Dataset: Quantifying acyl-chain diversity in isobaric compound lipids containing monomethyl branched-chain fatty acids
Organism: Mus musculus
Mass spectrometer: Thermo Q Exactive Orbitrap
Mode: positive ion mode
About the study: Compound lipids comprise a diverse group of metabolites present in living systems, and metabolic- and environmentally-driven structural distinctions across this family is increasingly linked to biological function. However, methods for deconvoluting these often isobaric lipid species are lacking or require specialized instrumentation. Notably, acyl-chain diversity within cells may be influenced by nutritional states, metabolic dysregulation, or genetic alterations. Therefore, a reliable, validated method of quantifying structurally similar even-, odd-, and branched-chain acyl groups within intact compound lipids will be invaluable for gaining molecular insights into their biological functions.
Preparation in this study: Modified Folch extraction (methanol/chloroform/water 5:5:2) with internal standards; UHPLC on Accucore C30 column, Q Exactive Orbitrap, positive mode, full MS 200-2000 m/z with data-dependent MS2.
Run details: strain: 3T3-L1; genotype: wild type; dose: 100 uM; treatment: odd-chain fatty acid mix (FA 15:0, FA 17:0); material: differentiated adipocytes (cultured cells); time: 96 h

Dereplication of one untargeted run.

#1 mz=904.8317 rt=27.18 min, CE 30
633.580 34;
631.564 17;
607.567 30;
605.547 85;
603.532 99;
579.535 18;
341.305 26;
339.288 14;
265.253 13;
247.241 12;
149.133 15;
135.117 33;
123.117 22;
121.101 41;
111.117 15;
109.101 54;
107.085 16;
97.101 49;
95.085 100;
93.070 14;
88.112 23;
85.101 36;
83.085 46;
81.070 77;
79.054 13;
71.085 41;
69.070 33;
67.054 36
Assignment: Composition C57H110NO6+; not identified further.
Assigned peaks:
  67.054 C5H7+
  69.070 C5H9+
  71.085 C5H11+
  79.054 C6H7+
  81.070 C6H9+
  83.085 C6H11+
  85.101 C6H13+
  93.070 C7H9+
  95.085 C7H11+
  97.101 C7H13+
  107.085 C8H11+
  109.101 C8H13+
  111.117 C8H15+
  121.101 C9H13+
  123.117 C9H15+
  135.117 C10H15+
  149.133 C11H17+
  247.241 C18H31+
  265.253 C18H33O+
  339.288 C21H39O3+
  341.305 C21H41O3+
  579.535 C37H71O4+
  603.532 C39H71O4+
  605.547 C39H73O4+
  607.567 C39H75O4+
  631.564 C41H75O4+
  633.580 C41H77O4+

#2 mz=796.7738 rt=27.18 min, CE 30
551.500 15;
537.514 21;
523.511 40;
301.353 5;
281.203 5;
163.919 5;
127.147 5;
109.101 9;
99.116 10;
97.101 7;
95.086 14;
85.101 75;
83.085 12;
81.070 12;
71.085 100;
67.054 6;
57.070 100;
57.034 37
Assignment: Likely formula C50H98O5 ([M+NH4]+, ion C50H102NO5+). Class: Glycerolipids.
Assigned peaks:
  57.034 C3H5O+
  57.070 C4H9+
  67.054 C5H7+
  71.085 C5H11+
  81.070 C6H9+
  83.085 C6H11+
  85.101 C6H13+
  95.086 C7H11+
  97.101 C7H13+
  99.116 C7H15+
  109.101 C8H13+
  127.147 C9H19+

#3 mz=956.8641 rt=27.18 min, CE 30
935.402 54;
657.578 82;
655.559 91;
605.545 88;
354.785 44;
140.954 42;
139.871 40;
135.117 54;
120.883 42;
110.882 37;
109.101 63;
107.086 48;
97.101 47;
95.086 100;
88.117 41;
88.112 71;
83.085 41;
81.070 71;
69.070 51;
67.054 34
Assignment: Composition C61H114NO6+; not identified further.
Assigned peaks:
  67.054 C5H7+
  69.070 C5H9+
  81.070 C6H9+
  83.085 C6H11+
  95.086 C7H11+
  97.101 C7H13+
  107.086 C8H11+
  109.101 C8H13+
  135.117 C10H15+
  657.578 C43H77O4+

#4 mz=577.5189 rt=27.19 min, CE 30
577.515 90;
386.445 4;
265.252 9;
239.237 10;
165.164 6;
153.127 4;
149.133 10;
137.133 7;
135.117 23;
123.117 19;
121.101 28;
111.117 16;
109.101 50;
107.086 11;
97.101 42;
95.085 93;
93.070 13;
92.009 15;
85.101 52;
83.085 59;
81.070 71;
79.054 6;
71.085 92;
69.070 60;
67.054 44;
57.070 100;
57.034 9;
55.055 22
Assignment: Composition C37H69O4+; not identified further. Class: Glycerolipids.
Assigned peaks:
  55.055 C4H7+
  57.034 C3H5O+
  57.070 C4H9+
  67.054 C5H7+
  69.070 C5H9+
  71.085 C5H11+
  79.054 C6H7+
  81.070 C6H9+
  83.085 C6H11+
  85.101 C6H13+
  93.070 C7H9+
  95.085 C7H11+
  97.101 C7H13+
  107.086 C8H11+
  109.101 C8H13+
  111.117 C8H15+
  121.101 C9H13+
  123.117 C9H15+
  135.117 C10H15+
  137.133 C10H17+
  149.133 C11H17+
  153.127 C10H17O+
  165.164 C12H21+
  265.252 C18H33O+
  577.515 C37H69O4+ (precursor)

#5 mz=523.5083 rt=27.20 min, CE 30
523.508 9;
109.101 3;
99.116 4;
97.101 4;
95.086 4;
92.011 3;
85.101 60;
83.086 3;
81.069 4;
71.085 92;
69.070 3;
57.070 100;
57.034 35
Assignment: Best ion formula, uncertain: C34H67O3+.
Assigned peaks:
  57.034 C3H5O+
  57.070 C4H9+
  71.085 C5H11+
  81.069 C6H9+
  85.101 C6H13+
  95.086 C7H11+
  99.116 C7H15+
  523.508 C34H67O3+ (precursor)

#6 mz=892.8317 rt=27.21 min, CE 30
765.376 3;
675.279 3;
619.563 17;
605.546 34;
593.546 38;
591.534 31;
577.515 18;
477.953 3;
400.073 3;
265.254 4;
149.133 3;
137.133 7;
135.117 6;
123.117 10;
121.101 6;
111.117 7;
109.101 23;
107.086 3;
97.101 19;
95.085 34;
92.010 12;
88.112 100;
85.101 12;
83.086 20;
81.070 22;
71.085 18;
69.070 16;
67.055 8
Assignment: Composition C56H110NO6+; not identified further. Class: Glycerolipids.
Assigned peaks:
  67.055 C5H7+
  69.070 C5H9+
  71.085 C5H11+
  81.070 C6H9+
  83.086 C6H11+
  85.101 C6H13+
  95.085 C7H11+
  97.101 C7H13+
  109.101 C8H13+
  111.117 C8H15+
  121.101 C9H13+
  123.117 C9H15+
  135.117 C10H15+
  137.133 C10H17+
  591.534 C38H71O4+
  619.563 C40H75O4+

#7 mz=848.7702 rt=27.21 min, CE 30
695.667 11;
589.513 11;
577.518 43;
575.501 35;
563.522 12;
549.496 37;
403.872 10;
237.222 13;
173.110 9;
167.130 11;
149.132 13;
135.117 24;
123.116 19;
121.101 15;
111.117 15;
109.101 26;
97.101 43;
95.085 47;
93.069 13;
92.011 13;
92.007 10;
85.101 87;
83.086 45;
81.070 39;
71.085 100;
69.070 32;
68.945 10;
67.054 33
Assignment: Best ion formula, uncertain: C53H102NO6+.
Assigned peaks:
  67.054 C5H7+
  69.070 C5H9+
  71.085 C5H11+
  81.070 C6H9+
  83.086 C6H11+
  85.101 C6H13+
  93.069 C7H9+
  95.085 C7H11+
  97.101 C7H13+
  109.101 C8H13+
  111.117 C8H15+
  121.101 C9H13+
  123.116 C9H15+
  135.117 C10H15+
  149.132 C11H17+
  237.222 C16H29O+
  575.501 C37H67O4+
  577.518 C37H69O4+

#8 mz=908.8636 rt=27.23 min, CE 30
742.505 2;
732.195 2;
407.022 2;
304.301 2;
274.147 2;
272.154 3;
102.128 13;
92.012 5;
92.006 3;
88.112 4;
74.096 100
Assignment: Composition C57H114NO6+; not identified further. Class: Glycerolipids.

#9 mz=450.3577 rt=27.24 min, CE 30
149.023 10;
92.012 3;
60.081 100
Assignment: Composition C27H48NO4+; not identified further.
Assigned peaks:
  60.081 C3H10N+
  149.023 C8H5O3+

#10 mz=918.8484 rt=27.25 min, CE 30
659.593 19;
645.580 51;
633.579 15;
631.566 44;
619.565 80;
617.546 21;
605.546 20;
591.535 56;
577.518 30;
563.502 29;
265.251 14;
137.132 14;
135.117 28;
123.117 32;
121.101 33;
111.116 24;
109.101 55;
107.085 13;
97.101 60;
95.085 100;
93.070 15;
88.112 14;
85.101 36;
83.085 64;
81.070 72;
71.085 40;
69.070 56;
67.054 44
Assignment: Composition C58H112NO6+; not identified further. Class: Glycerolipids.
Assigned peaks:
  67.054 C5H7+
  69.070 C5H9+
  71.085 C5H11+
  81.070 C6H9+
  83.085 C6H11+
  85.101 C6H13+
  93.070 C7H9+
  95.085 C7H11+
  97.101 C7H13+
  107.085 C8H11+
  109.101 C8H13+
  111.116 C8H15+
  121.101 C9H13+
  123.117 C9H15+
  135.117 C10H15+
  137.132 C10H17+
  563.502 C36H67O4+
  577.518 C37H69O4+
  591.535 C38H71O4+
  619.565 C40H75O4+
  631.566 C41H75O4+
  633.579 C41H77O4+
  645.580 C42H77O4+

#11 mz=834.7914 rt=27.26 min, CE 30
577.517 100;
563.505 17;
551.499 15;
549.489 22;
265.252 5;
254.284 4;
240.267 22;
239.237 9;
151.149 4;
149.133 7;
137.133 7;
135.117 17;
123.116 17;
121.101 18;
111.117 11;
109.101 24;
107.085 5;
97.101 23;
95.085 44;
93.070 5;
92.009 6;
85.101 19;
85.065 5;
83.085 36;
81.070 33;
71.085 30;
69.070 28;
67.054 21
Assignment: Composition C53H104NO5+; not identified further. Class: Glycerolipids.
Assigned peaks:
  67.054 C5H7+
  69.070 C5H9+
  71.085 C5H11+
  81.070 C6H9+
  83.085 C6H11+
  85.065 C5H9O+
  85.101 C6H13+
  93.070 C7H9+
  95.085 C7H11+
  97.101 C7H13+
  107.085 C8H11+
  109.101 C8H13+
  111.117 C8H15+
  121.101 C9H13+
  123.116 C9H15+
  135.117 C10H15+
  137.133 C10H17+
  149.133 C11H17+
  239.237 C16H31O+
  240.267 C16H34N+
  254.284 C17H36N+
  265.252 C18H33O+
  577.517 C37H69O4+

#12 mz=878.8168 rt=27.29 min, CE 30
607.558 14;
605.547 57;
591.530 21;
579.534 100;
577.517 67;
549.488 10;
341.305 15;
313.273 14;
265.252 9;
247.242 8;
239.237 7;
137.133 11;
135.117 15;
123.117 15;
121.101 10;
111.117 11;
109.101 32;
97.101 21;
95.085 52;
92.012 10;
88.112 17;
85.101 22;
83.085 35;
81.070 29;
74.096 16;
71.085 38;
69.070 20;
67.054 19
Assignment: Composition C55H108NO6+; not identified further. Class: Glycerolipids.
Assigned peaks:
  67.054 C5H7+
  69.070 C5H9+
  71.085 C5H11+
  81.070 C6H9+
  83.085 C6H11+
  85.101 C6H13+
  95.085 C7H11+
  97.101 C7H13+
  109.101 C8H13+
  111.117 C8H15+
  121.101 C9H13+
  123.117 C9H15+
  135.117 C10H15+
  137.133 C10H17+
  239.237 C16H31O+
  247.242 C18H31+
  265.252 C18H33O+
  313.273 C19H37O3+
  341.305 C21H41O3+
  549.488 C35H65O4+
  577.517 C37H69O4+
  579.534 C37H71O4+
  605.547 C39H73O4+
